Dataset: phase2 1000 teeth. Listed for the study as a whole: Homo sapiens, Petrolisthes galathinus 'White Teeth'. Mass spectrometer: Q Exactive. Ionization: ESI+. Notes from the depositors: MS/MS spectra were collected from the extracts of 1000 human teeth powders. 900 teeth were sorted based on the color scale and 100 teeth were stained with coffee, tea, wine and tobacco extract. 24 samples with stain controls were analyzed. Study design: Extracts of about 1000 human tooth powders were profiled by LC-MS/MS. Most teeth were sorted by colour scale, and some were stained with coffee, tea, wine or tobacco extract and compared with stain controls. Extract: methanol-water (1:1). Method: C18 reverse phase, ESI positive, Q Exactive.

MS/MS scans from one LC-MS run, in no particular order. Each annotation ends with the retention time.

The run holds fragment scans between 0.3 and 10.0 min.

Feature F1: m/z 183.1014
95.0855 999 C7H11+ (C3H4O3 lost)
105.0698 159 C8H9+ (C2H6O3 lost)
113.9636 282
119.0854 320 C9H11+ (CH2O2 + H2O lost)
123.0803 500 C8H11O+ (C2H4O2 lost)
131.9741 150
137.0960 77 C9H13O+ (CH2O2 lost)
147.0803 279 C10H11O+ (2 H2O lost)
159.9691 104
165.0909 449 C10H13O2+ (H2O lost)
ID: Ion C10H15O3+, likely [M+H]+ of C10H14O3; structure open. RT = 2.1 min

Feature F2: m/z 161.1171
79.0543 798 C6H7+ (C2H10O3 lost)
81.0700 501 C6H9+ (C2H8O3 lost)
83.0492 380 C5H7O+ (C3H10O2 lost)
83.0855 77 C6H11+ (C2H6O3 lost)
95.0854 379 C7H11+ (CH6O3 lost)
97.0647 999 C6H9O+ (C2H8O2 lost)
97.1011 379 C7H13+ (CH2O2 + H2O lost)
107.0854 526 C8H11+ (3 H2O lost)
125.0960 986 C8H13O+ (2 H2O lost)
143.1066 748 C8H15O2+ (H2O lost)
ID: Ion C8H17O3+, likely [M+H]+ of C8H16O3; structure open. RT = 0.8 min

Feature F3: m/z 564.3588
87.0442 65 C4H7O2+
89.0596 999 C4H9O2+ (*CCOCCO)
133.0857 635 C6H13O3+ (*CCOCCOCCO)
162.8415 58
177.1122 220 C8H17O4+ (*CCOCCOCCOCCO)
408.8221 79
458.7427 59
ID: C24H50O13, seen as [M+NH4]+; assigned to dodecaethylene glycol, OCCOCCOCCOCCOCCOCCOCCOCCOCCOCCOCCOCCO. Class: Organooxygen compounds. RT = 2.3 min.
Ranked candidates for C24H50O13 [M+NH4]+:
dodecaethylene glycol, OCCOCCOCCOCCOCCOCCOCCOCCOCCOCCOCCOCCO (96%)
none of these (4%)

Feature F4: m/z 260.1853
99.0440 82
119.0851 20 C9H11+
127.0753 24
137.0960 207 C9H13O+
147.1170 33 C11H15+
149.0961 88 C10H13O+
165.1275 50 C11H17O+ (C2H9NO3 lost)
189.1273 92 C13H17O+ (H9NO3 lost)
207.1378 999 C13H19O2+ (2 H2O + NH3 lost)
225.1484 460 C13H21O3+ (H2O + NH3 lost)
ID: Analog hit: a known compound | CC(C)(O)C1CC=C(CCO)C(O)C1 | [M+NH4]+ | delta +42.0106 | +C2H2O. Likely C13H22O4, observed as [M+NH4]+. The scaffold is a hypothesis. RT = 2.5 min

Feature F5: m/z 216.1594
93.0700 84 C7H9+
107.0854 83 C8H11+
121.1011 86
135.1168 336 C10H15+ (CH7NO3 lost)
152.1435 252 C10H18N+ (CH2O2 + H2O lost)
153.1274 189 C10H17O+ (CH5NO2 lost)
163.1115 107 C11H15O+ (2 H2O + NH3 lost)
170.1542 129 C10H20NO+ (CH2O2 lost)
181.1223 183 C11H17O2+ (H2O + NH3 lost)
198.1488 999 C11H20NO2+ (H2O lost)
ID: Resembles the [M+H]+ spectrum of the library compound (CCCC(C)CC(CN)CC(=O)O, m/z 188.1645); the precursor differs by +CO. Ion C11H22NO3+, neutral C11H21NO3. The scaffold is a hypothesis. RT = 2.8 min

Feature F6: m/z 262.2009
99.0804 139 C6H11O+
109.1012 999 C8H13+
123.0803 301 C8H11O+
127.1116 840 C8H15O+
151.1117 511 C10H15O+
169.1222 151 C10H17O2+ (C3H11NO2 lost)
173.1323 148 C13H17+ (H11NO4 lost)
191.1429 300 C13H19O+ (H9NO3 lost)
209.1535 857 C13H21O2+ (2 H2O + NH3 lost)
227.1641 982 C13H23O3+ (H2O + NH3 lost)
ID: Ion C13H28NO4+, likely [M+NH4]+ of C13H24O4; structure open. RT = 2.4 min.
Ranked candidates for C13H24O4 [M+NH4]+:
CC(=O)CCC(O)C1(C)CCC(C(C)(C)O)O1 (11%)
none of these (89%)

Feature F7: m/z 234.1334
83.0492 38
89.0597 54 C4H9O2+
101.0597 60 C5H9O2+
111.0440 261 C6H7O2+
129.0546 93 C6H9O3+
155.0702 446 C8H11O3+ (C2H9NO2 lost)
173.0808 582 C8H13O4+ (C2H7NO lost)
199.0963 93 C10H15O4+ (H2O + NH3 lost)
217.1071 999 C10H17O5+ (NH3 lost)
ID: Ion formula C10H20NO5+; adduct and structure open. RT = 2.2 min

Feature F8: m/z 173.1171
83.0492 902 C5H7O+ (C4H10O2 lost)
85.0648 381 C5H9O+ (C4H8O2 lost)
93.0698 151 C7H9+ (C2H8O3 lost)
95.0855 184 C7H11+ (C2H6O3 lost)
100.0757 258
109.1012 499 C8H13+ (CH2O2 + H2O lost)
119.0855 179 C9H11+ (3 H2O lost)
137.0960 634 C9H13O+ (2 H2O lost)
149.9405 141
155.1066 999 C9H15O2+ (H2O lost)
ID: Ion C9H17O3+, likely [M+H]+ of C9H16O3; structure open. RT = 0.6 min

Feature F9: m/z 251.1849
99.0803 76 C6H11O+
115.0752 55 C6H11O2+
117.0909 999 C6H13O2+
175.1328 150 C9H19O3+ (C3H8O2 lost)
233.1745 25
251.1854 212 C12H27O5+ precursor
ID: Ion C12H27O5+, likely [M+H]+ of C12H26O5; structure open. Class: Organooxygen compounds. RT = 2.3 min.
Ranked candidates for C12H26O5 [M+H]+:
CC(O)COCC(C)OC(C)COCC(C)O (29%)
Tetrapropylene glycol, CC(O)COC(C)COC(C)COC(C)CO (18%)
CC(O)COC(C)COCC(C)OCC(C)O (17%)
1-[2-[2-(2-hydroxypropoxy)propoxy]propoxy]propan-2-ol, CC(O)COCC(C)OCC(C)OCC(C)O (9%)
3-[3-[3-(3-hydroxypropoxy)propoxy]propoxy]propan-1-ol, OCCCOCCCOCCCOCCCO (9%)
none of these (18%)

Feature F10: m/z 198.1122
80.0495 170 C5H6N+
91.0542 108 C7H7+
92.0494 144 C6H6N+
93.0698 124 C7H9+
94.0650 308 C6H8N+
107.0854 188 C8H11+ (C2H5NO3 lost)
117.0697 106 C9H9+ (CH7NO3 lost)
134.0962 352 C9H12N+ (CH2O2 + H2O lost)
180.1017 999 C10H14NO2+ (H2O lost)
198.1122 886 C10H16NO3+ precursor
ID: Ion C10H16NO3+, likely [M+H]+ of C10H15NO3; structure open. RT = 1.3 min

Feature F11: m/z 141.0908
79.0542 42 C6H7+ (C2H6O2 lost)
81.0700 390 C6H9+ (C2H4O2 lost)
85.0285 188 C4H5O2+ (C4H8 lost)
95.0854 364 C7H11+ (CH2O2 lost)
97.0647 999 C6H9O+ (C2H4O lost)
99.0552 24
99.0804 33
113.0710 42
123.0803 250 C8H11O+ (H2O lost)
141.0909 195 C8H13O2+ precursor
ID: Ion formula C8H13O2+; adduct and structure open. RT = 1.2 min

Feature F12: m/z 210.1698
101.1024 41
117.0910 999 C6H13O2+ (C3H11NO2 lost)
121.0067 35
168.0772 84
175.1330 46 C9H19O3+ (H2O + NH3 lost)
177.7948 38
192.1026 68
193.1094 451
193.1437 359 C9H21O4+ (NH3 lost)
ID: Ion C9H24NO4+, likely [M+NH4]+ of C9H20O4; structure open. Class: Organooxygen compounds. RT = 1.8 min.
Ranked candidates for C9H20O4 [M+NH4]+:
3-[3-(3-hydroxypropoxy)propoxy]propan-1-ol, OCCCOCCCOCCCO (18%)
none of these (82%)

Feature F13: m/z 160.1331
90.9475 157
99.0804 999 C6H11O+ (C2H7NO lost)
100.0755 93 C5H10NO+ (C3H8O lost)
113.9636 500
114.0913 35
131.9742 260
141.9585 44
142.1226 421 C8H16NO+ (H2O lost)
143.1066 895 C8H15O2+ (NH3 lost)
160.1334 336 C8H18NO2+ precursor
ID: Ion formula C8H18NO2+; adduct and structure open. RT = 2.0 min

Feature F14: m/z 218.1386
95.0854 39
99.0440 391 C5H7O2+
123.0802 89 C8H11O+ (C2H9NO3 lost)
127.0752 85 C7H11O2+ (C3H9NO2 lost)
137.0960 81 C9H13O+ (CH7NO3 lost)
141.0907 56 C8H13O2+ (C2H7NO2 lost)
147.0804 43 C10H11O+ (H9NO3 lost)
155.1065 177 C9H15O2+ (CH5NO2 lost)
165.0910 267 C10H13O2+ (2 H2O + NH3 lost)
183.1015 999 C10H15O3+ (H2O + NH3 lost)
ID: Ion C10H20NO4+, likely [M+NH4]+ of C10H16O4; structure open. RT = 1.4 min.
Ranked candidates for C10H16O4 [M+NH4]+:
6,9-dioxo-decanoic acid, CC(=O)CCC(=O)CCCCC(=O)O (22%)
none of these (78%)

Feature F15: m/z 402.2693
87.0442 97 C4H7O2+
89.0597 999 C4H9O2+
131.0703 30
133.0858 590 C6H13O3+
147.1013 26
177.1122 184 C8H17O4+
221.1387 28
283.1750 26
385.2424 156 C17H37O9+ (NH3 lost)
ID: Ion C17H40NO9+, likely [M+NH4]+ of C17H36O9; structure open. Class: Organooxygen compounds. RT = 2.1 min.
Ranked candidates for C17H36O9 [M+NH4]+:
COCCOCCOCCOCCOCCOCCOCCOCCO (23%)
OCCOCCOCCOCCCOCCOCCOCCOCCO (in silico) (6%)
OCCOCCOCCCOCCOCCOCCOCCOCCO (in silico) (3%)
none of these (68%)

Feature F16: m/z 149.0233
93.0335 22 C6H5O+ (C2O2 lost)
98.0362 8
105.0335 88 C7H5O+ (CO2 lost)
111.0440 14
121.0284 197 C7H5O2+ (CO lost)
149.0233 999 C8H5O3+ precursor
ID: Ion formula C8H5O3+; adduct and structure open. RT = 4.0 min

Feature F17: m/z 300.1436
105.0335 320 C7H5O+
117.0546 208 C5H9O3+
149.0597 999 C9H9O2+
177.0545 39
211.0963 20
ID: Ion C14H22NO6+, likely [M+NH4]+ of C14H18O6; structure open. Class: Benzene and substituted derivatives. RT = 3.2 min

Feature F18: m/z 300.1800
81.0701 171 C6H9+
86.0602 688 C4H8NO+
95.0856 21
100.0756 73 C5H10NO+
112.0758 91 C6H10NO+
115.0388 46 C5H7O3+
123.1168 999 C9H15+
168.1384 300 C10H18NO+
300.1805 60 C15H26NO5+ precursor
ID: Ion formula C15H26NO5+; adduct and structure open. RT = 3.4 min

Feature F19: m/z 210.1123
137.0839 11
150.0546 20
167.0576 194 C8H9NO3+•
182.0811 402 C9H12NO3+ (C2H4 lost)
195.0888 518 C10H13NO3+•
210.1123 999 C11H16NO3+ precursor
ID: Ion C11H16NO3+, likely [M+H]+ of C11H15NO3; structure open. Class: Benzene and substituted derivatives. RT = 1.9 min.
Ranked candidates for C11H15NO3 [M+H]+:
CCOC(=O)c1ccc(N(C)C)c(O)c1 (in silico) (19%)
none of these (81%)

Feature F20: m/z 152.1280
88.0042 65
88.0232 64
97.0095 72
110.0598 28
115.9642 21
117.0910 999 C6H13O2+ (H2O + NH3 lost)
129.0201 61
134.0599 48
135.1014 355 C6H15O3+ (NH3 lost)
ID: Ion C6H18NO3+, likely [M+NH4]+ of C6H14O3; structure open. RT = 0.6 min.
Ranked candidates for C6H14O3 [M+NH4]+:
Trimethylolpropane, CCC(CO)(CO)CO (25%)
1,1'-oxydi-2-propanol, CC(O)COCC(C)O (13%)
3-(3-hydroxypropoxy)propan-1-ol, OCCCOCCCO (3%)
none of these (59%)

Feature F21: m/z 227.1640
99.0803 190 C6H11O+
109.1011 999 C8H13+
123.0803 309 C8H11O+
127.1116 270 C8H15O+
133.1010 141 C10H13+ (C3H10O3 lost)
149.1324 132 C11H17+ (C2H6O3 lost)
151.1116 588 C10H15O+ (C3H8O2 lost)
169.1222 133 C10H17O2+ (C3H6O lost)
191.1428 164 C13H19O+ (2 H2O lost)
209.1534 294 C13H21O2+ (H2O lost)
ID: Ion formula C13H23O3+; adduct and structure open. RT = 2.3 min

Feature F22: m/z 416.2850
87.0440 107 C4H7O2+
89.0597 999 C4H9O2+
103.0753 44 C5H11O2+
131.0702 45 C6H11O3+
133.0858 551 C6H13O3+
147.1015 41 C7H15O3+
177.1121 150 C8H17O4+
399.2588 113 C18H39O9+ (NH3 lost)
ID: Ion C18H42NO9+, likely [M+NH4]+ of C18H38O9; structure open. Class: Organooxygen compounds. RT = 2.3 min.
Ranked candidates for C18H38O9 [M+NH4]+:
CC(O)COC(C)COCCOCCOCCOCCOCCOCCO (in silico) (13%)
COCCOCCOCCOCCOCCOCCOCCOCCCO (5%)
COCCOCCOCCOCCOCCOCCOCCOCCOC (5%)
CC(CO)OCC(C)OCCOCCOCCOCCOCCOCCO (in silico) (3%)
none of these (74%)

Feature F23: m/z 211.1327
95.0491 595 C6H7O+
99.0440 999 C5H7O2+
109.0646 172 C7H9O+
133.1009 70 C10H13+ (C2H6O3 lost)
135.0803 130 C9H11O+ (C3H8O2 lost)
151.1116 94 C10H15O+ (C2H4O2 lost)
153.0910 223 C9H13O2+ (C3H6O lost)
169.1223 262 C10H17O2+ (C2H2O lost)
193.1351 63
211.1322 70 C12H19O3+ precursor
ID: Ion formula C12H19O3+; adduct and structure open. RT = 1.8 min

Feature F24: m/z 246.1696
88.0757 180 C4H10NO+
88.0808 47
106.0862 999 C4H12NO2+
123.1163 57 C9H15+
165.0911 183 C10H13O2+ (C2H11NO2 lost)
168.9239 52
183.1020 450 C10H15O3+ (C2H9NO lost)
ID: Ion formula C12H24NO4+; adduct and structure open. RT = 1.5 min

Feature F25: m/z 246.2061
81.0700 13 C6H9+
84.0808 20 C5H10N+
85.0649 32 C5H9O+
102.0913 198 C5H12NO+
106.0862 216 C4H12NO2+
123.1167 41 C9H15+
129.0910 15 C7H13O2+
146.1175 414 C7H16NO2+
190.1438 14
246.2062 999 C13H28NO3+ precursor
ID: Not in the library, but it fragments like 4-Hydroxy-1-(2-hydroxyethyl)-2,2,6,6-tetramethylpiperidine (CC1(C)CC(O)CC(C)(C)N1CCO) offset by +44.0262 = +C2H4O. Formula C13H27NO3, [M+H]+. Treat the relationship as a lead only. RT = 0.4 min

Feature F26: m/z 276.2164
85.0651 172 C5H9O+
99.0439 152 C5H7O2+
109.1011 285 C8H13+
123.0801 246 C8H11O+
125.0961 198 C8H13O+
127.1116 307 C8H15O+
151.1117 264 C10H15O+
191.1429 265 C13H19O+ (CH11NO3 lost)
209.1536 999 C13H21O2+ (CH9NO2 lost)
227.1642 993 C13H23O3+ (CH7NO lost)
ID: Ion C14H30NO4+, likely [M+NH4]+ of C14H26O4; structure open. RT = 2.4 min

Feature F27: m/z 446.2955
87.0441 139 C4H7O2+
89.0597 999 C4H9O2+
131.0699 37
133.0858 586 C6H13O3+
177.1118 155 C8H17O4+
221.1384 20
429.2693 139 C19H41O10+ (NH3 lost)
ID: Ion C19H44NO10+, likely [M+NH4]+ of C19H40O10; structure open. Class: Organooxygen compounds. RT = 2.2 min.
Ranked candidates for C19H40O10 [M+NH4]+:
CC(O)COCCOCCOCCOCCOCCOCCOCCOCCO (27%)
CC(CO)OCCOCCOCCOCCOCCOCCOCCOCCO (in silico) (9%)
nonaethylene glycol monomethyl ether, COCCOCCOCCOCCOCCOCCOCCOCCOCCO (7%)
OCCCOCCOCCOCCOCCOCCOCCOCCOCCO (in silico) (4%)
none of these (53%)

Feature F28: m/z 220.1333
120.0891 22
132.0807 120 C9H10N+ (C4H8O2 lost)
174.1276 45 C12H16N+ (CH2O2 lost)
202.1225 999 C13H16NO+ (H2O lost)
220.1332 200 C13H18NO2+ precursor
ID: Ion C13H18NO2+, likely [M+H]+ of C13H17NO2; structure open. RT = 3.0 min.
Ranked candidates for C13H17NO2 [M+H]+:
N-[4-(2-methylpropyl)phenyl]-2-oxopropanamide, CC(=O)C(=O)Nc1ccc(CC(C)C)cc1 (14%)
none of these (86%)

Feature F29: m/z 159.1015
81.0700 79 C6H9+ (C2H6O3 lost)
95.0855 75 C7H11+ (CH2O2 + H2O lost)
97.0647 999 C6H9O+ (C2H6O2 lost)
99.0439 138 C5H7O2+ (C3H8O lost)
114.0912 41
123.0803 67 C8H11O+ (2 H2O lost)
128.9506 29
141.0908 426 C8H13O2+ (H2O lost)
146.9611 23
ID: Ion C8H15O3+, likely [M+H]+ of C8H14O3; structure open. RT = 1.0 min

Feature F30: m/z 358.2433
87.0441 137 C4H7O2+
89.0597 999 C4H9O2+
131.0710 24
133.0858 711 C6H13O3+
144.1018 140
177.1114 183 C8H17O4+
235.1553 22
239.1498 27
270.0634 21
341.2188 198 C15H33O8+ (NH3 lost)
ID: Ion C15H36NO8+, likely [M+NH4]+ of C15H32O8; structure open. Class: Organooxygen compounds. RT = 2.0 min.
Ranked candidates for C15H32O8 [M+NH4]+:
COCCOCCOCCOCCOCCOCCOCCO (30%)
OCCCOCCOCCOCCOCCOCCOCCO (19%)
CC(O)COCCOCCOCCOCCOCCOCCO (17%)
CC(CO)OCCOCCOCCOCCOCCOCCO (in silico) (3%)
none of these (31%)

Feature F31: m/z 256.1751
89.0597 999 C4H9O2+ (*CCOCCO)
133.0859 573 C6H13O3+ (*CCOCCOCCO)
151.0965 49 C6H15O4+ (*OCCOCCOCCO)
176.9383 21
177.1122 78 C8H17O4+ (*CCOCCOCCOCCO)
195.1223 37
232.9275 38
239.1489 580 C10H23O6+ (NH3 lost)
ID: C10H22O6, seen as [M+NH4]+; assigned to pentaethylene glycol, OCCOCCOCCOCCOCCO. Class: Organooxygen compounds. RT = 0.8 min.
Ranked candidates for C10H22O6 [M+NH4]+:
pentaethylene glycol, OCCOCCOCCOCCOCCO (91%)
none of these (9%)

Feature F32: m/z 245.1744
83.0855 116 C6H11+
93.0698 62 C7H9+
97.1012 679 C7H13+
107.0856 354 C8H11+
125.0960 999 C8H13O+
135.0802 237
153.0910 204
171.1379 76 C10H19O2+ (*CCCCCCCC(=O)OCC)
181.0960 72
217.1438 532 C11H21O4+ (C2H4 lost)
ID: Diethyl azelate, C13H24O4, [M+H]+, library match (level 2). SMILES CCOC(=O)CCCCCCCC(=O)OCC. RT = 4.9 min

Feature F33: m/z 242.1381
91.0541 63 C7H7+
105.0336 260 C7H5O+
149.0597 999 C9H9O2+ (C3H11NO2 lost)
163.0755 483 C10H11O2+ (C2H9NO2 lost)
211.0961 58 C11H15O4+ (CH5N lost)
ID: Ion formula C12H20NO4+; adduct and structure open. RT = 2.7 min

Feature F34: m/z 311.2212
105.0698 450 C8H9+
107.0855 999 C8H11+
109.1012 469 C8H13+
123.0805 429 C8H11O+
125.0961 413 C8H13O+
127.1118 835 C8H15O+
175.1481 736 C13H19+
189.1272 450
193.1587 857 C13H21O+
211.1691 584 C13H23O2+
ID: Ion formula C18H31O4+; adduct and structure open. RT = 3.1 min
